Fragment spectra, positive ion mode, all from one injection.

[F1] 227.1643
67.0547(0.63) (C5H7+ (loss of C8H16O3))|69.0703(0.20) (C5H9+ (loss of C8H14O3))|71.0495(0.21) (C4H7O+ (loss of C9H16O2))|79.0545(0.19) (C6H7+ (loss of C7H16O3))|81.0701(1.00) (C6H9+ (loss of C7H14O3))|83.0856(0.18) (C6H11+ (loss of C7H12O3))|91.0543(0.18) (C7H7+ (loss of C6H16O3))|93.0700(0.63) (C7H9+ (loss of C6H14O3))|95.0856(0.42) (C7H11+ (loss of C6H12O3))|97.0649(0.18) (C6H9O+ (loss of C7H14O2))|107.0858(0.33) (C8H11+ (loss of C5H12O3))|109.1015(0.09) (C8H13+ (loss of C5H10O3))|111.0806(0.15) (C7H11O+ (loss of C6H12O2))|117.0698(0.16) (C9H9+ (loss of C4H14O3))|121.1014(0.25) (C9H13+ (loss of C4H10O3))|123.0803(0.11) (C8H11O+ (loss of C5H12O2))|131.0857(0.18) (C10H11+ (loss of C3H12O3))|133.1014(0.26) (C10H13+ (loss of C3H10O3))|135.1169(0.42) (C10H15+ (loss of C3H8O3))|149.0966(0.08) (C10H13O+ (loss of C3H10O2))|149.1327(0.90) (C11H17+ (loss of C2H6O3))|159.1171(0.54) (C12H15+ (loss of CH8O3))|163.0185(0.47)|177.1277(0.21) (C12H17O+ (loss of CH6O2))|181.0292(0.26)|186.0348(0.17)|195.1382(0.30) (C12H19O2+ (loss of CH4O))|209.1536(0.24) (C13H21O2+ (loss of H2O))
What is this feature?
Ion formula C13H23O3+; adduct and structure open. Class: Fatty Acyls. Elutes at 10.5 min.

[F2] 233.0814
55.0184(0.03)|115.0546(0.02)|129.0702(0.12) (C10H9+ (loss of C3H4O4))|132.9586(0.04)|135.0442(0.19) (C8H7O2+ (loss of C5H6O2))|135.0806(0.17) (C9H11O+ (loss of C4H2O3))|143.0494(0.10) (C10H7O+ (loss of C3H6O3))|145.0650(0.09) (C10H9O+ (loss of C3H4O3))|150.9691(0.03)|157.0650(0.27) (C11H9O+ (loss of C2H4O3))|161.0598(0.02)|173.0600(1.00) (C11H9O2+ (loss of C2H4O2))|175.0752(0.02)|185.0600(0.39) (C12H9O2+ (loss of CH4O2))|186.0679(0.07)|187.0755(0.23) (C12H11O2+ (loss of CH2O2))|191.9715(0.06)|197.0599(0.05) (C13H9O2+ (loss of 2 H2O))|203.0705(0.03)|215.0707(0.24) (C13H11O3+ (loss of H2O))|233.0827(0.06) (C13H13O4+ precursor)
What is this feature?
Ion formula C13H13O4+; adduct and structure open. Elutes at 8.4 min.

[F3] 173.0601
67.0545(0.01)|72.9374(0.02)|90.9479(0.04)|95.0857(0.02)|109.1013(0.02)|115.0543(0.50) (C9H7+ (loss of C2H2O2))|117.0701(0.03) (C9H9+ (loss of C2O2))|122.0193(0.02)|143.0493(0.60) (C10H7O+ (loss of CH2O))|145.0647(0.02)|149.9616(0.05)|150.0145(0.03)|161.0599(0.08)|167.9719(0.01)|173.0600(1.00) (C11H9O2+ precursor)
Identity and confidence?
Ion formula C11H9O2+; adduct and structure open. Elutes at 8.4 min.

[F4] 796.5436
57.0704(0.48) (C4H9+)|59.0498(0.03)|87.0442(0.26) (C4H7O2+)|89.0599(1.00) (C4H9O2+)|91.8873(0.06)|91.8928(0.03)|119.0494(0.04) (C8H7O+)|121.0650(0.13) (C8H9O+)|121.8819(0.03)|131.0698(0.07) (C6H11O3+)|133.0862(0.44) (C6H13O3+)|147.0804(0.09) (C10H11O+)|149.0967(0.07) (C10H13O+)|165.0912(0.08) (C10H13O2+)|176.8707(0.03)|177.1120(0.08) (C8H17O4+)|208.0586(0.03)|209.9341(0.04)|233.1902(0.22) (C16H25O+)|277.2169(0.19) (C18H29O2+)|381.1600(0.03)|751.0323(0.03)|785.8203(0.04)
Which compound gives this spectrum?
Ion C40H78NO14+, likely [M+NH4]+ of C40H74O14; structure open. Elutes at 11.7 min.
Structure candidates for C40H74O14 [M+NH4]+, most likely first: 0.48 Triton X-100.13, CC(C)(C)CC(C)(C)c1ccc(OCCOCCOCCOCCOCCOCCOCCOCCOCCOCCOCCOCCOCCO)cc1; 0.15 CCCCCCCCc1ccc(OCCOCCOCCOCCOCCOCCOCCOCCOCCOCCOCCOCCOCCO)cc1; 0.37 other

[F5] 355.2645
67.0546(0.08) (C5H7+)|69.0703(0.08) (C5H9+)|81.0700(0.09) (C6H9+)|93.0699(0.08) (C7H9+)|95.0857(0.16) (C7H11+)|105.0700(0.07) (C8H9+)|107.0857(0.14) (C8H11+)|109.1013(0.13) (C8H13+)|119.0856(0.12) (C9H11+)|121.1012(0.06) (C9H13+)|133.1012(0.12) (C10H13+)|135.1162(0.08) (C10H15+)|145.1013(0.12) (C11H13+)|147.1170(0.12) (C11H15+)|159.1172(0.10) (C12H15+ (loss of C12H20O2))|161.1327(0.08) (C12H17+ (loss of C12H18O2))|171.1173(0.06) (C13H15+ (loss of C11H20O2))|185.1333(0.10) (C14H17+ (loss of C10H18O2))|199.1485(0.08) (C15H19+ (loss of C9H16O2))|213.1650(0.15) (C16H21+ (loss of C8H14O2))|227.1799(0.08) (C17H23+ (loss of C7H12O2))|241.1951(0.08) (C18H25+ (loss of C6H10O2))|245.1539(0.06) (C16H21O2+ (loss of C8H14))|254.2029(0.07) (C19H26+•)|277.2168(0.12) (C18H29O2+ (loss of C6H6))|295.2272(0.10)|319.2422(0.08) (C24H31+ (loss of 2 H2O))|355.2640(1.00) (C24H35O2+ precursor)
Best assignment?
Ion formula C24H35O2+; adduct and structure open. Class: Steroids and steroid derivatives. Elutes at 10.3 min.
Structure candidates for C24H38O4 [M+H-2H2O]+, most likely first: 0.33 Apocholic acid, CC(CCC(=O)O)C1CCC2=C3CCC4CC(O)CCC4(C)C3CC(O)C21C; 0.11 CC(CCC(=O)O)C1CCC2C3C(O)CC4CCC=CC4(C)C3CC(O)C12C; 0.56 other

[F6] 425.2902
55.0549(0.04)|67.0547(0.21) (C5H7+)|69.0704(0.07) (C5H9+)|79.0545(0.09) (C6H7+)|81.0701(0.38) (C6H9+)|83.0857(0.12) (C6H11+)|85.0651(0.04) (C5H9O+)|91.0542(0.08) (C7H7+)|93.0699(0.20) (C7H9+)|95.0857(0.10) (C7H11+)|97.0650(0.09) (C6H9O+)|105.0698(0.03)|107.0855(0.13) (C8H11+)|111.0805(0.07) (C7H11O+)|117.0704(0.05) (C9H9+)|121.1015(0.07) (C9H13+)|123.1171(0.04) (C9H15+)|131.0860(0.07) (C10H11+)|133.1014(0.24) (C10H13+)|135.0804(0.04)|135.1168(0.21) (C10H15+)|147.1176(0.02)|149.1327(0.45) (C11H17+)|159.1170(0.25) (C12H15+)|177.1277(0.15) (C12H17O+)|195.1382(1.00) (C12H19O2+)|213.1487(0.33) (C12H21O3+)|284.0698(0.03)
Annotation?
Ion formula C24H41O6+; adduct and structure open. Elutes at 9.1 min.

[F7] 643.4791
67.0547(0.23) (C5H7+)|71.0859(0.13) (C5H11+)|81.0701(0.31) (C6H9+)|83.0858(0.11) (C6H11+)|93.0700(0.18) (C7H9+)|95.0856(0.15) (C7H11+)|99.0805(0.10) (C6H11O+)|107.0856(0.12) (C8H11+)|109.1013(0.11) (C8H13+)|111.0806(0.11) (C7H11O+)|121.1012(0.10) (C9H13+)|125.0962(0.08) (C8H13O+)|133.1013(0.18) (C10H13+)|135.1169(0.19) (C10H15+)|149.1327(0.43) (C11H17+)|151.1120(0.17) (C10H15O+)|155.1069(0.13) (C9H15O2+)|159.1171(0.19) (C12H15+)|161.1328(0.10) (C12H17+)|163.1118(0.09) (C11H15O+)|173.1176(0.14) (C9H17O3+)|177.1275(0.14) (C12H17O+)|179.1431(0.08) (C12H19O+)|189.1123(0.10) (C9H17O4+)|195.1382(1.00) (C12H19O2+)|213.1487(0.43) (C12H21O3+)|277.2166(0.72) (C18H29O2+)|295.2272(0.54) (C18H31O3+)
Annotation?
Ion formula C36H67O9+; adduct and structure open. Another ion of the same compound would help confirm this. Elutes at 9.1 min.

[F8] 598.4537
57.0341(1.00) (C3H5O+)|59.0497(0.38) (C3H7O+)|81.0702(0.05) (C6H9+)|97.0648(0.03)|99.0804(0.17) (C6H11O+)|115.0754(0.21) (C6H11O2+)|117.0912(0.06) (C6H13O2+)|157.1224(0.40) (C9H17O2+)|163.0639(0.03)|173.1167(0.02)|215.1658(0.05)|387.0661(0.03)
What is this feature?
Ion C30H64NO10+, likely [M+NH4]+ of C30H60O10; structure open. Elutes at 11.6 min.
Structure candidates for C30H60O10 [M+NH4]+, most likely first: 0.18 C=CCOCC(C)OCC(C)OCC(C)OCC(C)OCC(C)OCC(C)OCC(C)OCC(C)OCC(C)O (in silico); 0.05 C=CCOC(C)COC(C)COC(C)COC(C)COC(C)COC(C)COC(C)COC(C)COC(C)CO (in silico); 0.77 other

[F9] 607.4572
67.0547(0.22) (C5H7+)|69.0703(0.12) (C5H9+)|71.0859(0.25) (C5H11+)|79.0545(0.14) (C6H7+)|81.0701(0.33) (C6H9+)|83.0856(0.15) (C6H11+)|93.0700(0.18) (C7H9+)|95.0857(0.27) (C7H11+)|97.1012(0.17) (C7H13+)|99.0805(0.21) (C6H11O+)|105.0699(0.15) (C8H9+)|107.0856(0.16) (C8H11+)|109.1013(0.15) (C8H13+)|119.0855(0.13) (C9H11+)|121.1012(0.19) (C9H13+)|125.0964(0.16) (C8H13O+)|133.1014(0.18) (C10H13+)|135.1168(0.13) (C10H15+)|147.1173(0.13) (C11H15+)|149.1327(0.14) (C11H17+)|151.1120(0.38) (C10H15O+)|161.1323(0.20) (C12H17+)|163.1113(0.15) (C11H15O+)|165.1276(0.12) (C11H17O+)|179.1436(0.12) (C12H19O+)|189.1124(0.13) (C9H17O4+)|277.2164(1.00) (C18H29O2+)|295.2271(0.49) (C18H31O3+)
What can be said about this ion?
Ion formula C36H63O7+; adduct and structure open. Another ion of the same compound would help confirm this. Elutes at 9.1 min.

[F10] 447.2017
69.0340(0.04) (C4H5O+)|91.0543(0.05) (C7H7+)|106.0778(0.23) (C8H10+•)|107.0856(0.03)|111.0442(0.02)|119.0857(1.00) (C9H11+)|121.0647(0.05) (C8H9O+)|129.0542(0.02)|133.0649(0.35) (C9H9O+)|135.0807(0.05) (C9H11O+)|151.0755(0.18) (C9H11O2+)|167.0705(0.05) (C9H11O3+)
Identity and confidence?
Ion C24H31O8+, likely [M+H]+ of C24H30O8; structure open. Elutes at 9.8 min.
Structure candidates for C24H30O8 [M+H]+, most likely first: 0.13 COc1ccc(C2OC3COC(c4ccc(C)c(C)c4)OC3C(C(O)CO)O2)cc1OC; 0.09 COc1ccc(C2OCC3OC(c4ccc(C)c(C)c4)OC(C(O)CO)C3O2)cc1OC; 0.78 other

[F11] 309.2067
57.0705(0.15) (C4H9+)|69.0705(0.05) (C5H9+)|71.0859(0.09) (C5H11+)|83.0861(0.07) (C6H11+)|85.0286(1.00) (C4H5O2+)|85.1015(0.09) (C6H13+)|87.0444(0.07) (C4H7O2+)|89.0599(0.34)|90.0633(0.12)|109.1013(0.10) (C8H13+)|115.0391(0.88) (C5H7O3+ (loss of C13H22O))|121.1013(0.08) (C9H13+ (loss of C9H16O4))|133.0867(0.08)|133.1014(0.11) (C10H13+ (loss of C8H16O4))|134.0895(0.06)|134.1749(0.05)|151.0971(0.15) (C6H15O4+ (loss of C12H14))|152.0998(0.13)|161.0968(0.09) (C11H13O+ (loss of C7H16O3))|175.1118(0.23) (C12H15O+ (loss of C6H14O3))|193.1233(0.19) (C12H17O2+ (loss of C6H12O2))|203.1065(0.13)|212.1938(0.05)|221.1174(0.94) (C13H17O3+ (loss of C5H12O))|253.1435(0.25) (C14H21O4+ (loss of C4H8))|291.1973(0.09)|292.2580(0.17)|309.2066(0.20) (C18H29O4+ precursor)
Which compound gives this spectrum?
Ion formula C18H29O4+; adduct and structure open. Elutes at 11.8 min.

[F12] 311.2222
55.0549(0.09) (C4H7+)|67.0547(0.17) (C5H7+)|69.0338(0.09)|71.0859(0.32) (C5H11+)|79.0546(0.08) (C6H7+)|81.0701(0.16) (C6H9+)|83.0858(0.12) (C6H11+)|93.0699(0.14) (C7H9+)|95.0493(0.09) (C6H7O+)|95.0857(0.22) (C7H11+)|99.0806(0.26) (C6H11O+)|107.0856(0.10) (C8H11+)|109.1013(0.26) (C8H13+)|119.0856(0.11) (C9H11+ (loss of C9H20O4))|121.1012(0.10) (C9H13+ (loss of C9H18O4))|125.0960(0.13) (C8H13O+ (loss of C10H18O3))|133.1011(0.12) (C10H13+ (loss of C8H18O4))|135.1167(0.08) (C10H15+ (loss of C8H16O4))|139.1119(0.29) (C9H15O+ (loss of C9H16O3))|151.1121(0.27) (C10H15O+ (loss of C8H16O3))|155.1067(0.16)|159.1167(0.12) (C12H15+ (loss of C6H16O4))|163.1125(0.14) (C11H15O+ (loss of C7H16O3))|177.1276(0.12) (C12H17O+ (loss of C6H14O3))|195.1376(0.09) (C12H19O2+ (loss of C6H12O2))|275.2007(0.28)|293.2113(1.00) (C18H29O3+ (loss of H2O))|311.2217(0.16) (C18H31O4+ precursor)
What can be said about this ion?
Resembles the [M+H]+ spectrum of FA 18:3;O (m/z 295.2268); the precursor differs by +O. Ion C18H31O4+, neutral C18H30O4. Treat the relationship as a lead only. Elutes at 9.7 min.

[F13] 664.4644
57.0704(0.45) (C4H9+)|71.0859(0.03) (C5H11+)|81.0700(0.05)|87.0443(0.20) (C4H7O2+)|89.0599(1.00) (C4H9O2+)|92.9426(0.02)|93.0700(0.04) (C7H9+)|102.0552(0.02)|121.0649(0.20) (C8H9O+)|131.0708(0.08) (C6H11O3+)|133.0860(0.50) (C6H13O3+)|147.0806(0.11) (C10H11O+)|149.0967(0.02) (C10H13O+)|163.1121(0.03) (C11H15O+)|165.0914(0.06) (C10H13O2+)|167.1054(0.03)|175.0966(0.04) (C8H15O4+)|177.1124(0.07) (C8H17O4+)|209.1179(0.04) (C12H17O3+)|233.1906(0.24)|259.2069(0.04)|275.2366(0.03)|277.2171(0.28) (C18H29O2+)|523.4720(0.06)|586.9409(0.02)
What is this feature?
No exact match. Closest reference: Nonoxynol-9, CCCCCCCCCc1ccc(OCCOCCOCCOCCOCCOCCOCCOCCOCCO)cc1 ([M+NH4]+ 634.4525), shifted by +30.0106 (+CH2O). So [M+NH4]+ of C34H62O11. The scaffold is a hypothesis. Elutes at 11.7 min.

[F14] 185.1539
55.0548(0.10) (C4H7+ (loss of C7H14O2))|57.0340(0.06) (C3H5O+ (loss of C8H16O))|57.0704(0.09) (C4H9+ (loss of C7H12O2))|67.0546(0.08) (C5H7+ (loss of C6H14O2))|69.0703(0.90) (C5H9+ (loss of C6H12O2))|71.0495(0.07) (C4H7O+ (loss of C7H14O))|79.0545(0.10) (C6H7+ (loss of C5H14O2))|81.0701(0.17) (C6H9+ (loss of C5H12O2))|83.0494(0.05) (C5H7O+ (loss of C6H14O))|83.0857(0.25) (C6H11+ (loss of C5H10O2))|84.9599(0.04)|93.0700(0.24) (C7H9+ (loss of C4H12O2))|95.0857(0.25) (C7H11+ (loss of C4H10O2))|97.0649(0.32) (C6H9O+ (loss of C5H12O))|107.0857(0.41) (C8H11+ (loss of C3H10O2))|109.1012(0.15) (C8H13+ (loss of C3H8O2))|111.0808(0.11) (C7H11O+ (loss of C4H10O))|111.1168(0.15) (C8H15+ (loss of C3H6O2))|115.0755(0.02)|120.9648(0.03)|121.0075(0.06)|135.1169(1.00) (C10H15+ (loss of CH6O2))|139.0182(0.04)|143.9807(0.02)|144.0238(0.06)|153.1275(0.77) (C10H17O+ (loss of CH4O))|162.0347(0.03)|185.1538(0.06) (C11H21O2+ precursor)
Best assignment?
Ion formula C11H21O2+; adduct and structure open. Elutes at 10.3 min.

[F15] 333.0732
71.0496(0.07) (C4H7O+)|77.9686(0.04)|81.0704(0.04) (C6H9+)|222.0791(0.12) (C14H10N2O+•)|240.0357(0.07)|255.0601(0.05)|257.0216(0.10)|268.0662(0.32) (C15H12N2OS+•)|274.0371(0.16)|275.0309(0.37) (C13H11N2OS2+ (loss of C3H6O))|286.0225(0.38) (C14H10N2OS2+•)|289.0461(0.24) (C14H13N2OS2+ (loss of C2H4O))|301.0468(0.96) (C15H13N2OS2+ (loss of CH4O))|318.0490(0.34) (C15H14N2O2S2+•)|333.0731(1.00) (C16H17N2O2S2+ precursor)
Annotation?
Ion formula probably C16H17N2O2S2+. Elutes at 11.6 min.

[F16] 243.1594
71.0495(0.72) (C4H7O+ (loss of C9H16O3))|71.0859(1.00) (C5H11+ (loss of C8H12O4))|81.0701(0.03)|99.0806(0.79) (C6H11O+ (loss of C7H12O3))|226.0815(0.07)|243.1594(0.54) (C13H23O4+ precursor)
What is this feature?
Ion formula C13H23O4+; adduct and structure open. Elutes at 10.8 min.
Structure candidates for C13H24O5 [M+H-H2O]+, most likely first: 0.13 (3-butanoyloxy-2-hydroxypropyl) hexanoate, CCCCCC(=O)OCC(O)COC(=O)CCC; 0.04 (1-butanoyloxy-3-hydroxypropan-2-yl) hexanoate, CCCCCC(=O)OC(CO)COC(=O)CCC (in silico); 0.83 other

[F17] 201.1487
57.0340(0.24) (C3H5O+ (loss of C8H16O2))|57.0704(1.00) (C4H9+ (loss of C7H12O3))|67.0547(0.14) (C5H7+ (loss of C6H14O3))|69.0703(0.02)|81.0700(0.03)|89.0598(0.13)|90.9477(0.03)|95.0859(0.03)|103.0754(0.05) (C5H11O2+ (loss of C6H10O))|109.1013(0.19) (C8H13+ (loss of C3H8O3))|118.9429(0.03)|118.9677(0.08)|127.1119(0.34) (C8H15O+ (loss of C3H6O2))|133.9910(0.03)|136.9539(0.03)|145.1225(0.19) (C8H17O2+ (loss of C3H4O))|155.9749(0.02)|159.9702(0.11)|177.9567(0.08)|177.9809(0.14)|201.1487(0.70) (C11H21O3+ precursor)
What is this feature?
Ion formula C11H21O3+; adduct and structure open. Elutes at 9.3 min.

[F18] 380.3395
57.0706(0.16) (C4H9+)|71.0860(0.26) (C5H11+)|73.0656(0.06) (C4H9O+)|85.1017(0.20) (C6H13+)|89.0599(0.92)|90.0636(0.07)|107.0709(0.06) (C4H11O3+)|133.0861(0.46)|151.0976(0.07) (C6H15O4+)|177.1127(0.11)|184.1341(0.06) (C10H18NO2+ (loss of C10H28O3))|195.1230(0.44) (C8H19O5+ (loss of C12H27N))|229.8151(0.05)|335.2797(1.00) (C18H39O5+ (loss of C2H7N))|380.3403(0.20) (C20H46NO5+ precursor)
Annotation?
3,6,9,12-Tetraoxatetracosan-1-ol, CCCCCCCCCCCCOCCOCCOCCOCCO or a close isomer (C20H42O5, [M+NH4]+). Class: Organooxygen compounds. Elutes at 11.8 min.
Structure candidates for C20H42O5 [M+NH4]+, most likely first: 0.39 3,6,9,12-Tetraoxatetracosan-1-ol, CCCCCCCCCCCCOCCOCCOCCOCCO; 0.05 2-[2-[2-[2-(5-methylundecoxy)ethoxy]ethoxy]ethoxy]ethanol, CCCCCCC(C)CCCCOCCOCCOCCOCCO; 0.56 other

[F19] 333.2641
67.0547(0.30) (C5H7+)|69.0703(0.12) (C5H9+)|71.0860(0.24) (C5H11+)|81.0702(0.53) (C6H9+)|83.0859(0.09) (C6H11+)|85.1014(0.34) (C6H13+)|93.0699(0.08) (C7H9+)|95.0856(0.57) (C7H11+)|99.0807(0.20) (C6H11O+)|107.0857(0.11) (C8H11+)|109.1011(0.19) (C8H13+)|113.0962(0.36) (C7H13O+)|121.1013(0.10) (C9H13+)|123.1170(0.10) (C9H15+)|133.1011(0.18) (C10H13+)|135.1165(0.12) (C10H15+ (loss of C8H22O5))|137.1331(0.10) (C10H17+ (loss of C8H20O5))|147.1169(0.17) (C11H15+ (loss of C7H22O5))|149.1326(0.16) (C11H17+ (loss of C7H20O5))|151.1118(0.10) (C10H15O+ (loss of C8H22O4))|165.1275(0.08) (C11H17O+ (loss of C7H20O4))|167.1435(0.08) (C11H19O+ (loss of C7H18O4))|169.1224(0.08) (C10H17O2+ (loss of C8H20O3))|187.1331(0.18) (C10H19O3+ (loss of C8H18O2))|243.2113(0.09) (C18H27+ (loss of H10O5))|261.2219(0.14) (C18H29O+ (loss of H8O4))|279.2324(1.00) (C18H31O2+ (loss of 3 H2O))|297.2421(0.07) (C18H33O3+ (loss of 2 H2O))
Which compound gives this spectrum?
Ion C18H37O5+, likely [M+H]+ of C18H36O5; structure open. Class: Fatty Acyls. Elutes at 9.9 min.
Structure candidates for C18H36O5 [M+H]+, most likely first: 0.05 CCCCCC(O)C(O)CC(O)CCCCCCCCC(=O)O (in silico); 0.04 9,10,13-trihydroxystearic acid, CCCCCC(O)CCC(O)C(O)CCCCCCCC(=O)O; 0.03 9,12,13-trihydroxyoctadecanoic acid, CCCCCC(O)C(O)CCC(O)CCCCCCCC(=O)O (in silico); 0.88 other

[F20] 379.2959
67.0547(0.09) (C5H7+)|69.0704(0.04) (C5H9+)|70.0656(0.04) (C4H8N+)|72.0812(0.41) (C4H10N+)|81.0702(0.10) (C6H9+)|95.0855(0.03)|109.1011(0.05) (C8H13+)|123.1170(0.04) (C9H15+)|129.0697(0.03)|135.0802(0.03)|147.0807(0.09) (C10H11O+)|151.0756(0.06) (C9H11O2+)|157.1013(0.03)|163.0754(0.07) (C10H11O2+)|171.1169(0.03)|175.0754(0.09) (C11H11O2+)|175.1117(0.04)|185.0959(0.03)|189.0909(0.03)|203.1066(0.03)|227.1804(0.05)|245.1902(0.10) (C17H25O+ (loss of C5H14N2O2))|255.1740(0.06)|273.1855(0.10)|290.2114(0.08) (C18H28NO2+ (loss of C4H11NO))|344.2590(0.36) (C22H34NO2+ (loss of H2O + NH3))|361.2855(1.00) (C22H37N2O2+ (loss of H2O))|379.2961(0.32) (C22H39N2O3+ precursor)
Which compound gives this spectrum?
Ion C22H39N2O3+, likely [M+H]+ of C22H38N2O3; structure open. Elutes at 8.1 min.

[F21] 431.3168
67.0547(0.21) (C5H7+)|69.0703(0.07) (C5H9+)|71.0860(0.20) (C5H11+)|81.0701(0.41) (C6H9+)|85.1014(0.23) (C6H13+)|91.0544(0.08) (C7H7+)|93.0700(0.07) (C7H9+)|95.0857(0.38) (C7H11+)|99.0806(0.15) (C6H11O+)|107.0857(0.41) (C8H11+)|109.1013(0.17) (C8H13+)|113.0963(0.25) (C7H13O+)|119.0857(0.41) (C9H11+)|121.1015(0.09) (C9H13+)|123.1170(0.08) (C9H15+)|133.0649(0.10) (C9H9O+)|133.1014(0.15) (C10H13+)|135.0806(1.00) (C9H11O+)|135.1167(0.07) (C10H15+)|137.1327(0.07) (C10H17+)|147.1169(0.14) (C11H15+)|149.1328(0.08) (C11H17+)|163.1485(0.07) (C12H19+)|165.1275(0.09) (C11H17O+)|173.1326(0.06) (C13H17+)|243.2115(0.07) (C18H27+ (loss of C9H16O4))|261.2216(0.12) (C18H29O+ (loss of C9H14O3))|279.2323(0.81) (C18H31O2+ (loss of C9H12O2))
What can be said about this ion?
Ion formula C27H43O4+; adduct and structure open. Elutes at 11.2 min.

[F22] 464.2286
57.0340(0.03)|69.0339(0.12) (C4H5O+)|83.0493(0.04)|85.0287(0.03)|91.0543(0.05) (C7H7+)|97.0653(0.03)|99.0441(0.03)|101.0601(0.02)|106.0779(0.23) (C8H10+•)|107.0858(0.06) (C8H11+)|111.0445(0.04)|117.0700(0.02)|119.0857(1.00) (C9H11+)|121.0650(0.03)|129.0546(0.07) (C6H9O3+)|133.0648(0.09) (C9H9O+)|134.0718(0.02)|135.0806(0.22) (C9H11O+)|137.0600(0.02)|147.0653(0.09) (C6H11O4+)|150.0675(0.05)|151.0757(0.30) (C9H11O2+)|167.0706(0.24) (C9H11O3+)|281.1369(0.02)|313.1283(0.02)|447.2013(0.03)
Identity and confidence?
Ion C24H34NO8+, likely [M+NH4]+ of C24H30O8; structure open. Elutes at 9.8 min.
Structure candidates for C24H30O8 [M+NH4]+, most likely first: 0.16 COc1ccc(C2OCC3OC(c4ccc(C)c(C)c4)OC(C(O)CO)C3O2)cc1OC; 0.03 COc1ccc(C2OC3COC(c4ccc(C)c(C)c4)OC3C(C(O)CO)O2)cc1OC; 0.81 other

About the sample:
Sample origin: Bacteroides thetaiotaomicron
Instrument: Q Exactive
Preparation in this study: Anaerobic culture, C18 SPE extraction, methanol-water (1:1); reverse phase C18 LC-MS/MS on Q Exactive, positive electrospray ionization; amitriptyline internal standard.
Extract: C18 SPE, methanol-water (1:1)
Method: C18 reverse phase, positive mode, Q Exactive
Strain: VPI-5482
Medium: PSB
Treatment: Burger extract
Time: 0 h
Title: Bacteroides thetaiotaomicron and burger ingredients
